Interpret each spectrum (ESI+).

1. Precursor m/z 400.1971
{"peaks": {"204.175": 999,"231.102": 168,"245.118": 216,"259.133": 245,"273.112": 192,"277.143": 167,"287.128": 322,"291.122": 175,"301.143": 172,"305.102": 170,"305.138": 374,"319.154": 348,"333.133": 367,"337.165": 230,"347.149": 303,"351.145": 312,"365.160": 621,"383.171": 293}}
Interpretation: Assigned ions: 365.160 C19H25O7+, 333.133 C18H21O6+, 305.138 C17H21O5+, 204.175 C14H22N+. The ion is C19H30NO8+. Retention time: 369 s.

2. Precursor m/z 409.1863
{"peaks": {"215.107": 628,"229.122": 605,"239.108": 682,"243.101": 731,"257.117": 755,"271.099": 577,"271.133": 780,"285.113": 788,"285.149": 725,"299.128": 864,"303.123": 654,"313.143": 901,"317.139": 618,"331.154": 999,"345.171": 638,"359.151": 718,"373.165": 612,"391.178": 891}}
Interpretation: Peaks explained: 331.154 C19H23O5+, 313.143 C19H21O4+, 299.128 C18H19O4+, 271.133 C17H19O3+, 257.117 C16H17O3+, 243.101 C15H15O3+. Ion C21H29O8+, likely [M+H]+ of C21H28O8; structure open. Retention time: 370 s.

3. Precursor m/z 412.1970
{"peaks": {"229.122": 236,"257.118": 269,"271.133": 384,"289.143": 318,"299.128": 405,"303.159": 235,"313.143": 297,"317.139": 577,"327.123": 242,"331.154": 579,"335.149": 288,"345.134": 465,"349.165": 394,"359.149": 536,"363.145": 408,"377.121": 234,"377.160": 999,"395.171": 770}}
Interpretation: Fragments: 395.171 C20H27O8+, 377.160 C20H25O7+, 359.149 C20H23O6+, 345.134 C19H21O6+, 331.154 C19H23O5+, 317.139 C18H21O5+. Ion C20H30NO8+, likely [M+NH4]+ of C20H26O8; structure open. Retention time: 361 s.

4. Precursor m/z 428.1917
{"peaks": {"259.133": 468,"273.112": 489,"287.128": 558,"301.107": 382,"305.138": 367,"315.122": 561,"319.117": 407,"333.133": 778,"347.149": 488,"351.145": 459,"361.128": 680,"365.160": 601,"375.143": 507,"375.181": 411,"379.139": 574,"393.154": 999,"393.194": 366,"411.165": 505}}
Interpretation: Fragments: 393.154 C20H25O8+, 379.139 C19H23O8+, 365.160 C19H25O7+, 361.128 C19H21O7+, 333.133 C18H21O6+, 315.122 C18H19O5+. Ion C20H30NO9+, likely [M+NH4]+ of C20H26O9; structure open. Retention time: 370 s.

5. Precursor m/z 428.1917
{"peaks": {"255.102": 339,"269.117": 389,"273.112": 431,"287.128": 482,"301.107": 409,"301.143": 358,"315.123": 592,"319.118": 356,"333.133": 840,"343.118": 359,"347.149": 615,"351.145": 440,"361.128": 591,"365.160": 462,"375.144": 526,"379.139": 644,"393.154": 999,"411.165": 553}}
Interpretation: Peaks explained: 393.154 C20H25O8+, 379.139 C19H23O8+, 347.149 C19H23O6+, 333.133 C18H21O6+. Ion C20H30NO9+, likely [M+NH4]+ of C20H26O9; structure open. Retention time: 358 s.

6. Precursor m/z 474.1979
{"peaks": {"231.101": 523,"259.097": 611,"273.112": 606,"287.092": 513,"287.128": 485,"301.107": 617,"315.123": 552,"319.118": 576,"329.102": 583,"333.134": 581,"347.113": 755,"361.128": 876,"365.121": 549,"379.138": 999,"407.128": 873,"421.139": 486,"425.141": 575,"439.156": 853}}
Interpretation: The ion is C21H32NO11+. Retention time: 360 s.

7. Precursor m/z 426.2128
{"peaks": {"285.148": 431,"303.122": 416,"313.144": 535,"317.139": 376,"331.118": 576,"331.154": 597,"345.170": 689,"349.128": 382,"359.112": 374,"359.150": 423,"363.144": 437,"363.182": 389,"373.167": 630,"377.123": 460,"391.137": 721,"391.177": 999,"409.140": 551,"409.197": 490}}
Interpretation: Main product ions: 391.177 C21H27O7+, 373.167 C21H25O6+, 345.170 C20H25O5+. Ion C21H32NO8+, likely [M+NH4]+ of C21H28O8; structure open. Retention time: 367 s.

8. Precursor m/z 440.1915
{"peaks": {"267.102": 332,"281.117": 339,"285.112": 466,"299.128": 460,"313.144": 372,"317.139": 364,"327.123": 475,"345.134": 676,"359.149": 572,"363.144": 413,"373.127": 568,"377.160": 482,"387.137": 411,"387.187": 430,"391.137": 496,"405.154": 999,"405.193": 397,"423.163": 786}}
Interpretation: Assigned ions: 405.154 C21H25O8+, 359.149 C20H23O6+, 345.134 C19H21O6+. Ion C21H30NO9+, likely [M+NH4]+ of C21H26O9; structure open. Retention time: 362 s.

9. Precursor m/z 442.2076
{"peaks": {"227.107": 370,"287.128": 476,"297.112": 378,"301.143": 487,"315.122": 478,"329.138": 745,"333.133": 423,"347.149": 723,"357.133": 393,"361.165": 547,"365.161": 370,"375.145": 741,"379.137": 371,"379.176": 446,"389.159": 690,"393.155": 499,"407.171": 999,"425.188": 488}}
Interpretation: Assigned ions: 407.171 C21H27O8+, 375.145 C20H23O7+, 347.149 C19H23O6+, 329.138 C19H21O5+. Ion C21H32NO9+, likely [M+NH4]+ of C21H28O9; structure open. Retention time: 366 s.

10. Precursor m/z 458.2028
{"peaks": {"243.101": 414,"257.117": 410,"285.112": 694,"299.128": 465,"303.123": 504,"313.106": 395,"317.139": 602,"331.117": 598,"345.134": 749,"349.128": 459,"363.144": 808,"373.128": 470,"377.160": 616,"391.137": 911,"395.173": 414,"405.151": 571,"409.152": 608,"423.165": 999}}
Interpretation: Fragment formulas: 423.165 C21H27O9+, 391.137 C20H23O8+, 363.144 C19H23O7+. Ion C21H32NO10+, likely [M+NH4]+ of C21H28O10; structure open. Retention time: 364 s.

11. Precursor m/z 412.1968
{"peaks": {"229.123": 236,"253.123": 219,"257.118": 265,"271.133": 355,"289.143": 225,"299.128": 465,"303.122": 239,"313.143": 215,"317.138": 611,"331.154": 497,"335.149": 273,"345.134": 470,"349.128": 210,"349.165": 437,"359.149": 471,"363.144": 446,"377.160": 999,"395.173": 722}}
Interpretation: Fragment formulas: 377.160 C20H25O7+, 359.149 C20H23O6+, 331.154 C19H23O5+, 317.138 C18H21O5+. Ion C20H30NO8+, likely [M+NH4]+ of C20H26O8; structure open. Retention time: 373 s.

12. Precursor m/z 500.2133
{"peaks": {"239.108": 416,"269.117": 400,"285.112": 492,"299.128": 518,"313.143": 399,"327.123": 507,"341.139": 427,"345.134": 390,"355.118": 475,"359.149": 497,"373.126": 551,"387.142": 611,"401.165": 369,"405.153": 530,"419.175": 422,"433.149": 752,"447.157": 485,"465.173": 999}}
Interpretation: Main product ions: 465.173 C23H29O10+, 433.149 C22H25O9+. Ion C23H34NO11+, likely [M+NH4]+ of C23H30O11; structure open. Retention time: 368 s.

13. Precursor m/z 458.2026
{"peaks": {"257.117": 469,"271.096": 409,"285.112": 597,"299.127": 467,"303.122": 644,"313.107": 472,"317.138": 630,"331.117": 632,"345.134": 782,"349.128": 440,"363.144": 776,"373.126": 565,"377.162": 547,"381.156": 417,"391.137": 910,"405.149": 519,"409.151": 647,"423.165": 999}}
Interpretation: Fragments: 423.165 C21H27O9+, 391.137 C20H23O8+. Ion C21H32NO10+, likely [M+NH4]+ of C21H28O10; structure open. Retention time: 370 s.

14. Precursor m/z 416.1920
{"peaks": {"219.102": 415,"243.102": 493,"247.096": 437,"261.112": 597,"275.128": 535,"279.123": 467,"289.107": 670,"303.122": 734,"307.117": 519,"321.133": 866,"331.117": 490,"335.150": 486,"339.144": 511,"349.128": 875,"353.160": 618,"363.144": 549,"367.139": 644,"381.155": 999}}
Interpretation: Peaks explained: 381.155 C19H25O8+, 367.139 C18H23O8+, 349.128 C18H21O7+, 321.133 C17H21O6+, 303.122 C17H19O5+, 289.107 C16H17O5+. Ion C19H30NO9+, likely [M+NH4]+ of C19H26O9; structure open. Retention time: 368 s.

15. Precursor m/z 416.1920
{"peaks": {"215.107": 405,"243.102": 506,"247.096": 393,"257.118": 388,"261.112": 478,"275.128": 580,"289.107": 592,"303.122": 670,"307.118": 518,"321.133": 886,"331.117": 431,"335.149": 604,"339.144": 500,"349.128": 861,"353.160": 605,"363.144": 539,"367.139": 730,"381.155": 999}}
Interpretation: Fragments: 381.155 C19H25O8+, 321.133 C17H21O6+. Ion C19H30NO9+, likely [M+NH4]+ of C19H26O9; structure open. Retention time: 362 s.

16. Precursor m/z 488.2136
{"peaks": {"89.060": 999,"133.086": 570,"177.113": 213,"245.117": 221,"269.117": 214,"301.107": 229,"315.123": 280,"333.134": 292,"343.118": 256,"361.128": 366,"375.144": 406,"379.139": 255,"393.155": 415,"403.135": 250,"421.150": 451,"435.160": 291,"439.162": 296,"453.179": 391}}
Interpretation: Fragment formulas: 421.150 C21H25O9+, 393.155 C20H25O8+, 375.144 C20H23O7+, 361.128 C19H21O7+, 133.086 C6H13O3+, 89.060 C4H9O2+. The ion is C22H34NO11+. Retention time: 369 s.

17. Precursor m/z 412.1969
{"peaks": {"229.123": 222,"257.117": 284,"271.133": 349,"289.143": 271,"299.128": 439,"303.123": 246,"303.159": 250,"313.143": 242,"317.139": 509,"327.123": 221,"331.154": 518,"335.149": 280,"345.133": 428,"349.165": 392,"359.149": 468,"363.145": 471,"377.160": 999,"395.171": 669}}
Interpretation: Peaks explained: 395.171 C20H27O8+, 377.160 C20H25O7+, 363.145 C19H23O7+, 359.149 C20H23O6+, 331.154 C19H23O5+, 317.139 C18H21O5+. Ion C20H30NO8+, likely [M+NH4]+ of C20H26O8; structure open. Retention time: 367 s.

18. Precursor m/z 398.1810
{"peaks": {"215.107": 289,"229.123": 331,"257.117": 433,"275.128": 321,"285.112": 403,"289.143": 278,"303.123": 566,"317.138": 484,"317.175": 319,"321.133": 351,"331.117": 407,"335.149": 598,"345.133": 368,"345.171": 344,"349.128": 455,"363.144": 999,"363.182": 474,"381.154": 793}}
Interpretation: Fragment formulas: 381.154 C19H25O8+, 363.144 C19H23O7+, 335.149 C18H23O6+, 303.123 C17H19O5+. The ion is C19H28NO8+. Retention time: 363 s.

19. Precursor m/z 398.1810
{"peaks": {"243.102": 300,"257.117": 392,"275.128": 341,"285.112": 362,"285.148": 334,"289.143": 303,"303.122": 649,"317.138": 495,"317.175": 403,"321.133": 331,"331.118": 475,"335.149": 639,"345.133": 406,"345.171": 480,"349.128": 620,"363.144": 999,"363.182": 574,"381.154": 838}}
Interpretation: Assigned ions: 381.154 C19H25O8+, 363.144 C19H23O7+. Ion C19H28NO8+, likely [M+NH4]+ of C19H24O8; structure open. Retention time: 369 s.

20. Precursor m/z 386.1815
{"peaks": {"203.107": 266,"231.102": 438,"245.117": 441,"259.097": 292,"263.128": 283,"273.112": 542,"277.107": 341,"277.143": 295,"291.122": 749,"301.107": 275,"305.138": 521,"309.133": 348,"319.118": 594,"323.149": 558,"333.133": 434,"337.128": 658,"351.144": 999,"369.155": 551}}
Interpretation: Ion C18H28NO8+, likely [M+NH4]+ of C18H24O8; structure open. Retention time: 368 s.

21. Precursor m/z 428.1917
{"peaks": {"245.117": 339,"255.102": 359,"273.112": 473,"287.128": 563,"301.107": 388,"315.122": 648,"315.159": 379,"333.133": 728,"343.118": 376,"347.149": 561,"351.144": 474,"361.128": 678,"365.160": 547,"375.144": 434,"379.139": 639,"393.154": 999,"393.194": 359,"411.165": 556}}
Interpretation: Peaks explained: 393.154 C20H25O8+, 379.139 C19H23O8+, 361.128 C19H21O7+, 333.133 C18H21O6+, 315.122 C18H19O5+, 287.128 C17H19O4+. Ion C20H30NO9+, likely [M+NH4]+ of C20H26O9; structure open. Retention time: 364 s.

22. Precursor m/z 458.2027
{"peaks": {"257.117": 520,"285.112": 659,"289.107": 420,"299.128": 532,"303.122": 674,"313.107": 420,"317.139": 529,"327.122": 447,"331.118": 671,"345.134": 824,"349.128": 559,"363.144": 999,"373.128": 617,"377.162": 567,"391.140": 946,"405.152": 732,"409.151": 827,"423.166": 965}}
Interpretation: Ion C21H32NO10+, likely [M+NH4]+ of C21H28O10; structure open. Retention time: 358 s.

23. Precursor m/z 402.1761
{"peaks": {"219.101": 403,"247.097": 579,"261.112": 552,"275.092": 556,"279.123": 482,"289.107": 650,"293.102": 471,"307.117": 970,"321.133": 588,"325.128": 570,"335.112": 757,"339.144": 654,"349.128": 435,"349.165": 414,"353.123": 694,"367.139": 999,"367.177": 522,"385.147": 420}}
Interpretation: Fragments: 367.139 C18H23O8+, 353.123 C17H21O8+, 339.144 C17H23O7+, 335.112 C17H19O7+, 307.117 C16H19O6+, 289.107 C16H17O5+. Ion C18H28NO9+, likely [M+NH4]+ of C18H24O9; structure open. Retention time: 361 s.

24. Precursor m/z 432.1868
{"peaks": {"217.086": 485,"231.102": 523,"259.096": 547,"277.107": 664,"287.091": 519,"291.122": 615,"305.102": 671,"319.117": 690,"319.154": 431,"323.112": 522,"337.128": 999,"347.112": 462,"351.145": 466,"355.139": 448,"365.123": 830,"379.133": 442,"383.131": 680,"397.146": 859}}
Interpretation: Fragments: 365.123 C18H21O8+, 337.128 C17H21O7+. The ion is C19H30NO10+. Retention time: 365 s.

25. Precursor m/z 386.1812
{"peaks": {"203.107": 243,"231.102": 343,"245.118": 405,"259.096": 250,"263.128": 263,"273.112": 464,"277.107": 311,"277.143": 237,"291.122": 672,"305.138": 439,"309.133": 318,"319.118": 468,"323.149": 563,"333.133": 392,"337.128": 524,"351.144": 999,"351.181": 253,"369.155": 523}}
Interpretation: Ion C18H28NO8+, likely [M+NH4]+ of C18H24O8; structure open. Retention time: 362 s.

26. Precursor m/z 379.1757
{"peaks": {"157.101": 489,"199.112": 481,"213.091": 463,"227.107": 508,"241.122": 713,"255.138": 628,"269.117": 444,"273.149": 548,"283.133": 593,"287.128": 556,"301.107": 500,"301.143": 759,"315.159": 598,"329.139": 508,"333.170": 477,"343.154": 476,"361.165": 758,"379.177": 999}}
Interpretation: The ion is C20H27O7+. Retention time: 373 s.

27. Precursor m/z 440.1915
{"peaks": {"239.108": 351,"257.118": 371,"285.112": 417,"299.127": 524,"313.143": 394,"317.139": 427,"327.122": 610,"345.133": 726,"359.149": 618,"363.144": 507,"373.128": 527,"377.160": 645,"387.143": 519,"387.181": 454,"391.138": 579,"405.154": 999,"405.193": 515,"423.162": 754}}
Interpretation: Assigned ions: 405.154 C21H25O8+, 345.133 C19H21O6+. The ion is C21H30NO9+. Retention time: 369 s.

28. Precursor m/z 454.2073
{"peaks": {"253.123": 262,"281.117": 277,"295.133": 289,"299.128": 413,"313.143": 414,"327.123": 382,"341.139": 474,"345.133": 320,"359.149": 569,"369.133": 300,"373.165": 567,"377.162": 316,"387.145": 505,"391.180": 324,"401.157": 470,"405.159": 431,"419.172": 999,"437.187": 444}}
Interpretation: Fragment formulas: 419.172 C22H27O8+, 373.165 C21H25O6+, 359.149 C20H23O6+. Ion C22H32NO9+, likely [M+NH4]+ of C22H28O9; structure open. Retention time: 368 s.

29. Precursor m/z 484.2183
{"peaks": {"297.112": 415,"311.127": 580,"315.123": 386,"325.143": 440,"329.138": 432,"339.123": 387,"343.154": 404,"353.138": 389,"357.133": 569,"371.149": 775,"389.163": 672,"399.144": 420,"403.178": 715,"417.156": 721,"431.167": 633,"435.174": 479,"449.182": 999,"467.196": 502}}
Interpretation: Ion C23H34NO10+, likely [M+NH4]+ of C23H30O10; structure open. Retention time: 372 s.

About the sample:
Source given for the study: environmental samples
Mass spectrometer: Q Exactive
Preparation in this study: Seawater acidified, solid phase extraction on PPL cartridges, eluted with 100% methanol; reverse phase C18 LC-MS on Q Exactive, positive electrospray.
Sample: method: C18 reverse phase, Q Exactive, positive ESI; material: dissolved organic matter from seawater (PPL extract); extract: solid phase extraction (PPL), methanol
Study: Lab ETNP 2017 and 2018
